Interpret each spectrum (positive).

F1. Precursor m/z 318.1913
strong (>30%): 195.1014 237.1118 [C13H17O4+] 269.1381 [C14H21O5+]
medium (5-30%): 149.0960 [C10H13O+] 167.1065 [C10H15O2+] 177.0908 205.0858 [C12H13O3+] 209.1170 [C12H17O3+]
weak (<5%): 73.0646 107.0854 [C8H11+] 115.0388 [C5H7O3+] 119.0854 121.1010 135.0803 139.1116 167.0703 181.1221 191.1066 195.0650 241.1431
Interpretation: Likely formula C15H24O6 ([M+NH4]+, ion C15H28NO6+). It comes off at 8.7 min.

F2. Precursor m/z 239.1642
strong (>30%): 239.1639 [precursor]
medium (5-30%): 57.0334 [C3H5O+] 67.0540 [C5H7+] 79.0540 [C6H7+] 81.0696 [C6H9+] 91.0540 [C7H7+] 93.0697 [C7H9+] 95.0853 [C7H11+] 97.0645 [C6H9O+] 105.0696 [C8H9+] 107.0853 [C8H11+] 109.1010 [C8H13+] 119.0853 [C9H11+] 121.1009 [C9H13+] 123.0802 [C8H11O+] 123.1166 [C9H15+] 125.0595 [C7H9O2+] 125.0959 [C8H13O+] 131.0853 [C10H11+] 133.1009 [C10H13+] 137.0959 [C9H13O+] 147.1166 [C11H15+] 149.0959 [C10H13O+] 161.1323 [C12H17+] 165.1272 [C11H17O+] 179.1428 [C12H19O+] 197.1534 [C12H21O2+] 207.1378 [C13H19O2+] 211.1690 [C13H23O2+] 221.1533 [C14H21O2+]
weak (<5%): 69.0696 [C5H9+] 85.0645 [C5H9O+] 109.0646 [C7H9O+] 111.0438 [C6H7O2+] 151.0751 [C9H11O2+] 185.1323 [C14H17+]
Interpretation: Ion formula C14H23O3+; adduct and structure open. It comes off at 8.7 min.

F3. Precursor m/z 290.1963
strong (>30%): 111.0441 [C6H7O2+] 163.1118 [C11H15O+] 181.1224 [C11H17O2+] 191.1068 [C12H15O2+] 209.1173 [C12H17O3+] 227.1278 [C12H19O4+] 241.1434
medium (5-30%): 67.0542 83.0491 [C5H7O+] 109.1012 [C8H13+] 111.0805 [C7H11O+] 115.0390 121.1012 [C9H13+] 135.1169 [C10H15+] 145.1012 [C11H13+] 153.1275 [C10H17O+] 173.0962 [C12H13O+]
weak (<5%): 81.0698 93.0699 [C7H9+] 95.0855 [C7H11+] 97.0648 [C6H9O+] 107.0855 [C8H11+] 119.0855 [C9H11+] 131.0856 147.1169 [C11H15+] 149.0962 [C10H13O+]
Interpretation: Level 3: related to the [M+NH4]+ ion of 4-Oxododecanedioic acid, O=C(O)CCCCCCCC(=O)CCC(=O)O, with +C2H4 (+28.0313 Da). That gives C14H24O5 ([M+NH4]+). Suggests C2H4 more (chain two carbons longer, or two methyls). The scaffold is a hypothesis. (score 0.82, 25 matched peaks). It comes off at 8.7 min.

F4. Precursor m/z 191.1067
strong (>30%): 93.0698 [C7H9+] 131.0855 [C10H11+] 145.1011 [C11H13+] 163.1117 [C11H15O+] 173.0960 [C12H13O+] 191.1066 [precursor]
medium (5-30%): 55.0178 [C3H3O+] 67.0542 [C5H7+] 79.0541 [C6H7+] 81.0698 [C6H9+] 83.0490 [C5H7O+] 91.0542 [C7H7+] 95.0490 [C6H7O+] 97.0647 [C6H9O+] 105.0698 [C8H9+] 107.0491 [C7H7O+] 107.0855 [C8H11+] 109.0648 [C7H9O+] 111.0440 [C6H7O2+] 117.0698 [C9H9+] 119.0854 [C9H11+] 121.0647 [C8H9O+] 121.1011 [C9H13+] 129.0698 [C10H9+] 135.0804 [C9H11O+] 135.1168 [C10H15+] 145.0648 [C10H9O+] 147.0804 [C10H11O+] 147.1168 [C11H15+] 149.0960 [C10H13O+] 155.0855 [C12H11+]
weak (<5%): 125.0597 [C7H9O2+] 129.0546 130.0777 131.0491 [C9H7O+] 181.1221
Interpretation: Ion formula C12H15O2+; adduct and structure open. It comes off at 8.7 min.

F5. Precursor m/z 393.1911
strong (>30%): 241.1222 [C16H17O2+] 255.1379 [C17H19O2+] 273.1483 [C17H21O3+] 283.1327 [C18H19O3+] 287.1276 [C17H19O4+] 301.1433 [C18H21O4+] 315.1589 [C19H23O4+] 333.1692 [C19H25O5+] 343.1538 [C20H23O5+] 361.1643 [C20H25O6+] 375.1801 [C21H27O6+] 393.1908 [precursor]
medium (5-30%): 107.0853 [C8H11+] 109.0645 [C7H9O+] 119.0852 [C9H11+] 121.0645 [C8H9O+] 123.0802 [C8H11O+] 157.1010 [C12H13+] 171.1166 [C13H15+] 173.0959 [C12H13O+] 199.1115 [C14H15O+] 213.1273 [C15H17O+] 227.1062 [C15H15O2+] 227.1428 [C16H19O+] 231.1016 [C14H15O3+] 231.1379 [C15H19O2+] 245.1171 [C15H17O3+] 255.1014 259.1327 [C16H19O3+] 269.1170 269.1534 [C18H21O2+] 273.1118 [C16H17O4+] 287.1641 [C18H23O3+] 297.1483 [C19H21O3+] 319.1536 [C18H23O5+] 329.1378 [C19H21O5+]
Interpretation: Likely formula C21H28O7 ([M+H]+, ion C21H29O7+). It comes off at 8.7 min.

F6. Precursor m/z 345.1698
strong (>30%): 285.1485 [C18H21O3+] 345.1694 [precursor]
medium (5-30%): 107.0854 [C8H11+] 109.0646 [C7H9O+] 119.0853 [C9H11+] 133.1010 [C10H13+] 157.1010 [C12H13+] 161.0959 [C11H13O+] 169.1010 [C13H13+] 173.0959 [C12H13O+] 183.1167 [C14H15+] 197.0959 [C14H13O+] 197.1324 [C15H17+] 211.1116 [C15H15O+] 225.0907 [C15H13O2+] 225.1272 [C16H17O+] 229.1223 [C15H17O2+] 239.1065 [C16H15O2+] 239.1428 [C17H19O+] 243.1013 [C15H15O3+] 243.1378 [C16H19O2+] 253.1222 [C17H17O2+] 257.1170 [C16H17O3+] 257.1535 [C17H21O2+] 267.1379 [C18H19O2+] 267.1742 [C19H23O+] 271.1328 [C17H19O3+] 271.1692 [C18H23O2+] 285.1118 [C17H17O4+] 285.1851 299.1641 [C19H23O3+] 313.1068 313.1432 [C19H21O4+] 313.1797 327.1591 [C20H23O4+] 327.1953
Interpretation: Ion formula C20H25O5+; adduct and structure open. It comes off at 8.7 min.

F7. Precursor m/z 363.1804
strong (>30%): 271.1327 [C17H19O3+] 285.1482 [C18H21O3+] 303.1588 [C18H23O4+] 331.1537 [C19H23O5+] 363.1795 [precursor]
medium (5-30%): 81.0696 [C6H9+] 95.0852 [C7H11+] 107.0852 [C8H11+] 121.1009 [C9H13+] 123.0801 [C8H11O+] 135.0802 [C9H11O+] 173.0959 [C12H13O+] 192.1016 193.1048 199.1114 [C14H15O+] 201.1271 [C14H17O+] 210.1122 211.1127 215.1064 [C14H15O2+] 225.1271 [C16H17O+] 229.1219 [C15H17O2+] 243.1013 [C15H15O3+] 243.1378 [C16H19O2+] 253.1221 [C17H17O2+] 257.1170 [C16H17O3+] 257.1533 [C17H21O2+] 267.1376 [C18H19O2+] 271.0960 271.1688 [C18H23O2+] 289.1432 [C17H21O4+] 303.1222 [C17H19O5+] 313.1432 [C19H21O4+] 317.1743 [C19H25O4+] 331.1900 345.1690 [C20H25O5+] 345.2058
Interpretation: Likely formula C20H26O6 ([M+H]+, ion C20H27O6+). It comes off at 8.7 min.

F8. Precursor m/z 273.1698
strong (>30%): 111.0440 [C6H7O2+] 153.1273 [C10H17O+] 163.1117 [C11H15O+] 181.1222 [C11H17O2+] 191.1066 [C12H15O2+] 227.1277 [C12H19O4+]
medium (5-30%): 67.0541 [C5H7+] 69.0698 [C5H9+] 79.0541 [C6H7+] 81.0697 [C6H9+] 83.0490 [C5H7O+] 85.0646 [C5H9O+] 93.0698 [C7H9+] 95.0854 [C7H11+] 97.0646 [C6H9O+] 105.0699 [C8H9+] 107.0854 [C8H11+] 109.1011 [C8H13+] 111.0804 [C7H11O+] 115.0388 [C5H7O3+] 119.0854 [C9H11+] 121.1011 [C9H13+] 131.0855 [C10H11+] 135.1167 [C10H15+] 145.1011 [C11H13+] 147.1168 [C11H15+] 149.0960 [C10H13O+] 157.1012 [C12H13+] 171.1168 [C13H15+] 173.0961 [C12H13O+] 185.0961 [C13H13O+] 185.1324 199.1117 209.1172 [C12H17O3+] 213.0909 213.1273
Interpretation: Likely formula C14H24O5 ([M+H]+, ion C14H25O5+). It comes off at 8.7 min.

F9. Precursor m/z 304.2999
strong (>30%): 58.0651 [C3H8N+] 91.0541 [C7H7+] 92.0575 213.2406
medium (5-30%): 59.0685 212.2372 [C14H30N+]
weak (<5%): 245.1171
Interpretation: [M]+ of C21H38N: Benzododecinium, CCCCCCCCCCCC[N+](C)(C)Cc1ccccc1, or an isomer much like it. Class: Benzene and substituted derivatives. It comes off at 8.7 min.
Possible structures for C21H38N [M]+ (probability): 99% Benzododecinium, CCCCCCCCCCCC[N+](C)(C)Cc1ccccc1; 1% not listed

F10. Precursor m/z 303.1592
strong (>30%): 91.0540 [C7H7+] 243.1378 [C16H19O2+] 303.1589 [precursor]
medium (5-30%): 58.0650 93.0696 [C7H9+] 95.0489 [C6H7O+] 107.0853 [C8H11+] 119.0853 [C9H11+] 145.1010 [C11H13+] 157.1010 [C12H13+] 159.0803 [C11H11O+] 159.1167 [C12H15+] 161.0959 [C11H13O+] 169.1009 [C13H13+] 173.0958 [C12H13O+] 183.1166 [C14H15+] 187.1115 [C13H15O+] 197.0959 [C14H13O+] 197.1323 [C15H17+] 199.1115 [C14H15O+] 201.0908 [C13H13O2+] 201.1272 [C14H17O+] 211.1115 [C15H15O+] 212.2372 215.1065 [C14H15O2+] 215.1429 [C15H19O+] 225.1272 [C16H17O+] 229.0856 [C14H13O3+] 229.1221 [C15H17O2+] 243.1013 [C15H15O3+] 257.1534 [C17H21O2+] 261.1483 [C16H21O3+] 271.1328 [C17H19O3+] 275.1640 [C17H23O3+] 285.1484 [C18H21O3+] 285.1848
Interpretation: Ion formula C18H23O4+; adduct and structure open. It comes off at 8.7 min.

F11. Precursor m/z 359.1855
strong (>30%): 137.0595 [C8H9O2+] 299.1640 [C19H23O3+] 359.1850 [precursor]
medium (5-30%): 81.0696 [C6H9+] 107.0852 [C8H11+] 109.0646 [C7H9O+] 119.0853 [C9H11+] 155.0700 [C8H11O3+] 173.0959 [C12H13O+] 183.1166 [C14H15+] 197.0959 [C14H13O+] 211.1115 [C15H15O+] 211.1480 [C16H19+] 215.1065 [C14H15O2+] 225.0908 [C15H13O2+] 225.1272 [C16H17O+] 229.1222 [C15H17O2+] 239.1064 [C16H15O2+] 239.1428 [C17H19O+] 253.1221 [C17H17O2+] 253.1585 [C18H21O+] 257.1171 [C16H17O3+] 267.1014 267.1378 [C18H19O2+] 271.1326 [C17H19O3+] 281.1171 [C18H17O3+] 281.1536 [C19H21O2+] 285.1122 [C17H17O4+] 285.1484 [C18H21O3+] 299.1275 [C18H19O4+] 313.1429 [C19H21O4+] 313.1797 [C20H25O3+] 327.1227 327.1590 [C20H23O4+] 341.1379 341.1746 [C21H25O4+]
Interpretation: Ion formula C21H27O5+; adduct and structure open. It comes off at 8.7 min.

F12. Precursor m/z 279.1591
strong (>30%): 145.1009 [C11H13+] 159.1167 [C12H15+] 201.1272 [C14H17O+] 219.1013 [C13H15O3+] 219.1378 [C14H19O2+] 247.1327 [C15H19O3+] 251.1640 [C15H23O3+] 279.1587 [precursor]
medium (5-30%): 81.0696 [C6H9+] 93.0697 [C7H9+] 95.0852 [C7H11+] 105.0697 [C8H9+] 107.0853 [C8H11+] 109.0646 [C7H9O+] 119.0852 [C9H11+] 121.1010 [C9H13+] 123.0802 [C8H11O+] 125.0595 [C7H9O2+] 131.0853 [C10H11+] 133.1010 [C10H13+] 135.0802 [C9H11O+] 149.0959 [C10H13O+] 159.0803 [C11H11O+] 163.1116 [C11H15O+] 173.0959 [C12H13O+] 173.1323 [C13H17+] 177.0908 [C11H13O2+] 183.1166 [C14H15+] 187.1116 [C13H15O+] 191.1064 [C12H15O2+] 201.0909 [C13H13O2+] 205.1222 [C13H17O2+] 237.1483 [C14H21O3+] 247.1691 261.1484 [C16H21O3+] 261.1847
Interpretation: Ion formula C16H23O4+; adduct and structure open. It comes off at 8.7 min.

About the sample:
MS platform: Orbitrap Fusion Lumos
Material: marine dissolved organic matter
Method: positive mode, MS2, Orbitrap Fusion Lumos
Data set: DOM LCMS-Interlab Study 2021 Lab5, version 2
